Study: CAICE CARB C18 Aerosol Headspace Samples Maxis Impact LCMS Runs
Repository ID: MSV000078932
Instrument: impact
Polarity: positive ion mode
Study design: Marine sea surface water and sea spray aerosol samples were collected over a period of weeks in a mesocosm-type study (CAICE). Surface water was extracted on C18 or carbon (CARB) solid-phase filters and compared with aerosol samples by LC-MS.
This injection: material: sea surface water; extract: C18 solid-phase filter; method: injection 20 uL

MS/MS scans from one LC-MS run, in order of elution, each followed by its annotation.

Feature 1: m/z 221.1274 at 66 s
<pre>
	221.130: 100 <C12H17N2O2+ (precursor)>
	173.108: 71 <C11H13N2+ loss of CH4O2>
	132.067: 64
	145.077: 52 <C9H9N2+ loss of C3H8O2>
	185.107: 39 <C12H13N2+ loss of 2 H2O>
	203.118: 37 <C12H15N2O+ loss of H2O>
	131.061: 33 <C8H7N2+ loss of C4H10O2>
	172.100: 32
	169.076: 26 <C11H9N2+ loss of CH8O2>
	170.083: 24
	175.089: 24
	157.075: 23 <C10H9N2+ loss of C2H8O2>
	144.068: 22
	183.093: 18
	158.083: 16
	133.074: 16 <C8H9N2+ loss of C4H8O2>
	156.068: 16
	171.093: 14 <C11H11N2+ loss of CH6O2>
	119.061: 13 <C7H7N2+>
	175.122: 9 <C11H15N2+ loss of CH2O2>
	159.088: 8
	146.078: 8
	161.076: 8
	174.077: 6
	143.062: 6 <C9H7N2+ loss of C3H10O2>
	174.109: 6
	186.109: 6
	204.123: 6
	173.071: 5 <C10H9N2O+ loss of C2H8O>
	191.115: 5
	159.053: 4
	190.110: 4
	84.014: 4
	167.076: 4
	219.117: 4
	59.925: 4
</pre>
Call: Ion formula probably C12H17N2O2+. (p = 0.73)

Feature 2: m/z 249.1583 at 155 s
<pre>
	213.140: 100 <C14H17N2+ loss of 2 H2O>
	145.077: 56 <C9H9N2+>
	231.152: 52 <C14H19N2O+ loss of H2O>
	131.061: 43 <C8H7N2+>
	132.068: 27
	183.093: 20 <C12H11N2+ loss of C2H10O2>
	214.143: 19
	133.075: 14 <C8H9N2+>
	232.153: 10
	169.077: 10 <C11H9N2+ loss of C3H12O2>
	184.099: 8
	249.158: 8 <C14H21N2O2+ (precursor)>
	146.082: 6
	213.183: 6
	158.089: 6
	157.083: 6
	171.092: 6 <C11H11N2+ loss of C3H10O2>
	172.100: 5
	185.101: 5
	198.117: 5
	170.082: 4
	214.174: 4
	157.106: 4
	104.053: 3
	126.151: 3
	125.848: 3
	184.132: 3
	133.028: 3
	136.114: 3
	205.108: 3
	136.886: 3
	174.134: 3
	190.243: 3
	134.083: 3
	174.080: 3
	189.101: 3
</pre>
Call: Ion formula probably C14H21N2O2+. Another ion of the same compound would help confirm this. (p = 0.81)

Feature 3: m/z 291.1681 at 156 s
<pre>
	255.150: 100 <C16H19N2O+ loss of 2 H2O>
	273.161: 48 <C16H21N2O2+ loss of H2O>
	213.140: 26 <C14H17N2+ loss of C2H6O3>
	145.077: 24 <C9H9N2+>
	256.153: 20
	132.068: 18
	183.093: 13
	133.076: 10 <C8H9N2+>
	197.109: 10 <C13H13N2+ loss of C3H10O3>
	131.060: 9 <C8H7N2+>
	123.079: 9 <C8H11O+>
	198.116: 8
	274.164: 7
	185.108: 5 <C12H13N2+>
	215.118: 5 <C13H15N2O+ loss of C3H8O2>
	214.141: 5
	172.100: 4
	212.133: 4
	203.118: 4
	158.082: 4
	171.093: 4
	199.119: 3
	170.088: 3
	173.106: 3
	238.139: 3
	141.089: 3
	184.100: 3
	257.159: 3
	237.142: 3
	204.122: 3
	146.079: 2
	222.120: 2
	275.167: 2
	95.084: 2
	169.073: 2
	207.086: 2
</pre>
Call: Likely formula C16H22N2O3 ([M+H]+, ion C16H23N2O3+). (p = 0.86)

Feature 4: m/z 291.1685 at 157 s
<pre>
	255.151: 100 <C16H19N2O+ loss of 2 H2O>
	273.161: 47 <C16H21N2O2+ loss of H2O>
	145.076: 25 <C9H9N2+>
	213.141: 24 <C14H17N2+ loss of C2H6O3>
	132.068: 20
	256.153: 17
	197.108: 15 <C13H13N2+ loss of C3H10O3>
	131.061: 14 <C8H7N2+>
	183.093: 12
	123.081: 10 <C8H11O+>
	274.163: 9
	237.138: 8 <C16H17N2+ loss of 3 H2O>
	198.116: 7
	133.075: 7 <C8H9N2+>
	215.119: 6 <C13H15N2O+ loss of C3H8O2>
	203.118: 6 <C12H15N2O+ loss of C4H8O2>
	146.084: 5
	185.109: 5 <C12H13N2+>
	291.166: 5
	184.097: 5
	173.109: 4 <C11H13N2+>
	171.093: 4
	182.083: 3
	172.101: 3
	257.153: 3
	214.143: 2
	119.061: 2
	170.085: 2
	222.115: 2
	141.092: 2
	216.127: 2
	157.076: 2
	68.033: 2
	212.134: 2
	95.083: 2
	158.084: 1
</pre>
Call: Likely formula C16H22N2O3 ([M+H]+, ion C16H23N2O3+). (p = 0.86)

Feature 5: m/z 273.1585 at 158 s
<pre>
	255.150: 100 <C16H19N2O+ loss of H2O>
	273.161: 58
	213.139: 36 <C14H17N2+ loss of C2H4O2>
	132.067: 29
	256.152: 24
	197.106: 21 <C13H13N2+ loss of C3H8O2>
	145.076: 20 <C9H9N2+>
	133.075: 16 <C8H9N2+>
	183.090: 16 <C12H11N2+ loss of C4H10O2>
	131.059: 16 <C8H7N2+>
	119.059: 14 <C7H7N2+>
	123.079: 13 <C8H11O+>
	198.115: 11
	215.120: 11 <C13H15N2O+ loss of C3H6O>
	173.109: 10 <C11H13N2+>
	170.084: 10
	237.138: 8 <C16H17N2+ loss of 2 H2O>
	184.098: 8
	169.075: 6 <C11H9N2+>
	214.140: 6
	226.960: 5
	203.116: 5 <C12H15N2O+ loss of C4H6O>
	50.055: 5
	99.079: 5 <C6H11O+>
	98.037: 5
	229.155: 5
	257.142: 5
	171.093: 5 <C11H11N2+>
	139.013: 5
	157.069: 5
	186.118: 4
	48.973: 4
	185.108: 4 <C12H13N2+ loss of C4H8O2>
	159.074: 4
	133.106: 4
	246.937: 4
</pre>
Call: Ion formula probably C16H21N2O2+. (p = 0.59)

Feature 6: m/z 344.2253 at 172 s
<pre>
	133.087: 100 <C6H13O3+>
	177.114: 55 <C8H17O4+>
	327.203: 32 <C14H31O8+ loss of NH3>
	195.119: 21
	283.176: 19 <C12H27O7+ loss of C2H7NO>
	134.088: 14
	178.121: 14 <C11H16NO+>
	239.152: 9
	265.166: 7 <C12H25O6+ loss of C2H9NO2>
	221.136: 7
	119.142: 6
	89.057: 6
	230.137: 6 <C11H20NO4+>
	236.114: 6
	233.082: 6
	255.151: 6
	100.067: 6
	312.142: 6
	309.191: 5 <C14H29O7+ loss of H2O + NH3>
	117.093: 5
	120.990: 5
	131.076: 5
	119.062: 5
	215.135: 5
	229.158: 5
	91.890: 5
	145.075: 5
	186.118: 5
	318.189: 5
	329.178: 5
	62.888: 5
	101.940: 5
	173.112: 5
	304.169: 5
	121.099: 4
	328.209: 4
</pre>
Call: [M+NH4]+ of C14H30O8: heptaethylene glycol, OCCOCCOCCOCCOCCOCCOCCO. Likely class: Organooxygen compounds. (p = 0.92).
Candidates for C14H30O8 [M+NH4]+, with the chance of each: 92% heptaethylene glycol, OCCOCCOCCOCCOCCOCCOCCO | 8% something else

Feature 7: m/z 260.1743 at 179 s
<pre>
	243.151: 100 <C15H19N2O+ loss of NH3>
	215.156: 37 <C14H19N2+ loss of CH3NO>
	132.069: 36
	260.177: 26 <C15H22N3O+ (precursor)>
	244.153: 17
	145.077: 15 <C9H9N2+>
	131.061: 14 <C8H7N2+>
	216.161: 7
	133.073: 5
	146.084: 4
	201.139: 3
	159.092: 3
	173.110: 2
	158.084: 2
	171.093: 2
	160.103: 2
	185.106: 1
	104.048: 1
	98.974: 1
	225.139: 1
	56.070: 1
	181.062: 1
	172.095: 1
	202.963: 1
	199.129: 1
	187.122: 1
	174.108: 1
	207.095: 1
	245.748: 1
	242.172: 1
	243.978: 1
	109.044: 1
	206.809: 1
</pre>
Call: Likely formula C15H21N3O ([M+H]+, ion C15H22N3O+). (p = 0.99).
Candidates for C15H21N3O [M+H]+, with the chance of each: 18% NC(=O)CCCCCCCc1nc2ccccc2[nH]1 (in silico) | 82% something else

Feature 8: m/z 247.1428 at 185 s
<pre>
	229.135: 100 <C14H17N2O+ loss of H2O>
	132.068: 83
	201.140: 73 <C13H17N2+ loss of CH2O2>
	247.144: 34 <C14H19N2O2+ (precursor)>
	145.076: 26 <C9H9N2+>
	131.061: 26 <C8H7N2+>
	230.138: 20
	202.142: 17
	146.082: 14
	187.123: 8 <C12H15N2+ loss of C2H4O2>
	172.100: 8
	173.108: 7 <C11H13N2+ loss of C3H6O2>
	171.091: 7 <C11H11N2+ loss of C3H8O2>
	158.082: 5
	134.076: 5
	133.074: 4
	231.147: 4
	159.097: 4
	59.024: 4
	213.101: 3
	155.126: 3
	158.831: 3
	187.156: 3
	204.186: 3
	160.098: 3
	147.104: 3
	168.923: 3
	187.989: 3
	107.110: 3
	172.995: 3
	66.969: 3
	92.047: 3
	126.069: 3
	132.867: 3
	73.088: 3
	123.066: 3
</pre>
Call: The ion is C14H19N2O2+. Likely class: Benzimidazoles. (p = 1.00)

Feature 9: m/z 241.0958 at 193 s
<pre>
	226.075: 100
	169.078: 36
	241.100: 31 <C14H13N2O2+ (precursor)>
	198.079: 18
	227.079: 15
	170.083: 9
	197.072: 6 <C12H9N2O+ loss of C2H4O>
	199.080: 3
	226.117: 3
	195.090: 3
	221.167: 3
	222.180: 2
	228.083: 2
	236.115: 2
	141.143: 2
	172.099: 2
	186.099: 2
	176.073: 2
	187.820: 2
	176.187: 1
	197.110: 1
	228.079: 1
	225.154: 1
	185.102: 1
	236.096: 1
	140.966: 1
	143.068: 1
	159.004: 1
	160.948: 1
	98.972: 1
	169.145: 1
	220.013: 1
	132.073: 1
	154.065: 1
	193.168: 1
	149.857: 1
</pre>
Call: Likely formula C14H12N2O2 ([M+H]+, ion C14H13N2O2+). (p = 0.97).
Candidates for C14H12N2O2 [M+H]+, with the chance of each: 22% 2-(1H-benzimidazol-2-yl)-6-methoxyphenol, COc1cccc(-c2nc3ccccc3[nH]2)c1O | 12% 4-(1H-benzimidazol-2-yl)-2-methoxyphenol, COc1cc(-c2nc3ccccc3[nH]2)ccc1O | 66% something else

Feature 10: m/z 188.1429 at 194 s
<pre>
	188.145: 100 <C13H18N+ (precursor)>
	160.113: 18 <C11H14N+ loss of C2H4>
	186.129: 3
	161.116: 3
	146.097: 3 <C10H12N+ loss of C3H6>
	147.103: 2
	132.081: 2 <C9H10N+ loss of C4H8>
	172.114: 2 <C12H14N+ loss of CH4>
	145.089: 1
	119.076: 1
	158.096: 1 <C11H12N+ loss of C2H6>
	131.075: 1
	143.074: 1
	170.093: 1
	159.104: 1
	173.117: 1
</pre>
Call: Likely formula C13H17N ([M+H]+, ion C13H18N+). (p = 0.98).
Candidates for C13H17N [M+H]+, with the chance of each: 13% 9-methyl-2,3,5,6,7,8-hexahydro-1H-cyclopenta[b]quinoline, Cc1c2c(nc3c1CCC3)CCCC2 | 13% 1,2,3,4,5,6,7,8-octahydroacridine, c1c2c(nc3c1CCCC3)CCCC2 | 5% 7-methyl-1-azatricyclo[7.3.1.05,13]trideca-5,7,9(13)-triene, Cc1cc2c3c(c1)CCCN3CCC2 | 69% something else

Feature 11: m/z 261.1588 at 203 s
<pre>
	243.151: 100 <C15H19N2O+ loss of H2O>
	215.156: 44 <C14H19N2+ loss of CH2O2>
	132.069: 41
	261.162: 26 <C15H21N2O2+ (precursor)>
	145.077: 18 <C9H9N2+>
	244.154: 14
	131.061: 13 <C8H7N2+>
	133.075: 11
	146.083: 4
	216.160: 4
	159.092: 4
	172.102: 3
	201.138: 2
	245.156: 2
	187.123: 2
	119.058: 2
	158.085: 2
	173.107: 1
	147.089: 1
	134.079: 1
	225.141: 1
	171.093: 1
</pre>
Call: Likely formula C15H20N2O2 ([M+H]+, ion C15H21N2O2+). (p = 1.00).
Candidates for C15H20N2O2 [M+H]+, with the chance of each: 21% O=C(O)CCCCCCCc1nc2ccccc2[nH]1 (in silico) | 79% something else

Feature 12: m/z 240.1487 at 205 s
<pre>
	240.150: 100 <C15H18N3+ (precursor)>
	133.077: 81 <C8H9N2+>
	116.050: 52 <C8H6N+>
	106.065: 41 <C7H8N+>
	223.124: 38 <C15H15N2+ loss of NH3>
	108.081: 31 <C7H10N+>
	134.079: 17
	107.068: 13
	117.057: 12
	224.128: 11
	132.070: 10
	208.105: 10
	131.072: 9
	226.075: 9
	91.052: 8 <C7H7+>
	93.055: 8
	209.094: 7
	109.083: 6
	118.063: 6
	98.973: 6
	227.080: 6
	127.165: 5
	91.116: 5
	63.998: 4
	134.062: 4
	51.037: 4
	170.080: 4
	74.028: 4
	116.028: 4
	182.157: 4
	89.034: 4
	108.056: 4
	127.917: 4
	95.061: 4
	207.121: 4
	119.053: 4
</pre>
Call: Formula C15H17N3, ion [M+H]+. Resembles Ditolylguanidine (Cc1ccccc1N=C(N)Nc1ccccc1C) but not peak for peak; possibly an isomer. Class: Benzene and substituted derivatives.

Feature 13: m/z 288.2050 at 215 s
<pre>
	271.181: 100 <C17H23N2O+ loss of NH3>
	288.207: 28 <C17H26N3O+ (precursor)>
	243.186: 27 <C16H23N2+ loss of CH3NO>
	272.187: 15
	132.069: 12
	244.191: 9
	146.085: 7
	159.094: 7
	145.075: 6 <C9H9N2+>
	133.071: 4
	172.098: 4
	215.165: 4
	147.087: 4
	194.121: 4
	131.059: 4
	148.942: 4
	201.125: 3
	184.137: 3
	243.152: 3
	158.082: 3
	270.217: 3
	271.021: 3
	171.093: 3
	176.137: 3
	271.268: 3
	175.119: 3
	230.174: 3
	212.118: 3
	122.114: 3
	173.108: 3
	239.199: 3
	271.044: 3
	126.930: 3
	179.110: 3
	141.051: 3
	187.126: 3
</pre>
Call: Likely formula C17H25N3O ([M+H]+, ion C17H26N3O+). (p = 0.95).
Candidates for C17H25N3O [M+H]+, with the chance of each: 14% NC(=O)CCCCCCCCCc1nc2ccccc2[nH]1 (in silico) | 86% something else

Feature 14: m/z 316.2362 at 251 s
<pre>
	299.214: 100 <C19H27N2O+ loss of NH3>
	316.238: 36 <C19H30N3O+ (precursor)>
	271.220: 20 <C18H27N2+ loss of CH3NO>
	300.214: 14
	132.067: 13
	301.223: 12
	159.096: 7
	272.227: 6
	298.227: 6 <C19H28N3+ loss of H2O>
	297.194: 5
	131.061: 5 <C8H7N2+>
	215.154: 5 <C14H19N2+>
	145.075: 5 <C9H9N2+>
	216.962: 5
	273.221: 4
	173.070: 4
	207.169: 4
	107.881: 4
	229.166: 4
	286.087: 4
	201.142: 4
	274.138: 3
	160.117: 3
	298.014: 3
	125.090: 3
	244.189: 3
	147.123: 3
	161.130: 3
	299.162: 3
	119.057: 3
	158.084: 3
	171.096: 3
	214.069: 3
	255.203: 3
	105.033: 3
	108.011: 3
</pre>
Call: Likely formula C19H29N3O ([M+H]+, ion C19H30N3O+). (p = 0.93).
Candidates for C19H29N3O [M+H]+, with the chance of each: 21% NC(=O)CCCCCCCCCCCc1nc2ccccc2[nH]1 (in silico) | 79% something else

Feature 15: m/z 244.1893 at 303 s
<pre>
	180.175: 100 <C12H22N+ loss of CH2O2 + H2O>
	163.149: 55 <C12H19+ loss of CH7NO3>
	181.161: 29
	107.084: 29 <C8H11+>
	208.170: 28 <C13H22NO+ loss of 2 H2O>
	121.101: 25 <C9H13+>
	173.132: 20 <C13H17+ loss of H9NO3>
	109.100: 19 <C8H13+>
	226.180: 18 <C13H24NO2+ loss of H2O>
	198.187: 16 <C12H24NO+ loss of CH2O2>
	156.178: 15
	124.112: 15 <C8H14N+>
	139.111: 15 <C9H15O+>
	135.118: 14 <C10H15+>
	131.086: 13 <C10H11+>
	97.065: 12 <C6H9O+>
	128.106: 12 <C7H14NO+>
	111.082: 12 <C7H11O+>
	117.073: 12
	209.154: 11 <C13H21O2+ loss of H2O + NH3>
	95.084: 10 <C7H11+>
	105.067: 10
	97.100: 9 <C7H13+>
	147.116: 9 <C11H15+ loss of C2H11NO3>
	190.161: 8 <C13H20N+ loss of 3 H2O>
	137.135: 8
	138.130: 8
	145.103: 8 <C11H13+ loss of C2H13NO3>
	228.168: 8
	96.078: 7
	93.068: 7 <C7H9+>
	91.054: 7 <C7H7+>
	139.148: 7 <C10H19+>
	100.075: 7 <C5H10NO+>
	191.143: 7 <C13H19O+ loss of 2 H2O + NH3>
	149.132: 7 <C11H17+ loss of C2H9NO3>
</pre>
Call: Likely formula C13H25NO3 ([M+H]+, ion C13H26NO3+). Likely class: Fatty Acyls. (p = 0.96).
Candidates for C13H25NO3 [M+H]+, with the chance of each: 18% 13-amino-13-oxotridecanoic acid, NC(=O)CCCCCCCCCCCC(=O)O (in silico) | 3% 12-(methylamino)-12-oxododecanoic acid, CNC(=O)CCCCCCCCCCC(=O)O | 79% something else

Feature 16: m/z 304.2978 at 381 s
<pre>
	212.239: 100 <C14H30N+ loss of C7H8>
	91.053: 24 <C7H7+>
	213.242: 22
	87.032: 14
	92.058: 12
	113.064: 11
	211.121: 11
	111.079: 10
	196.924: 10
	135.116: 10 <C10H15+>
	109.099: 10
	195.137: 10
	136.114: 9
	155.089: 9
	158.981: 9
	107.132: 9
	200.982: 9
	137.090: 8
	144.152: 8
	190.962: 8
	121.115: 7
	187.112: 7
	302.753: 6
</pre>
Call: The ion is C21H38N+. Likely class: Benzene and substituted derivatives. (p = 0.96)
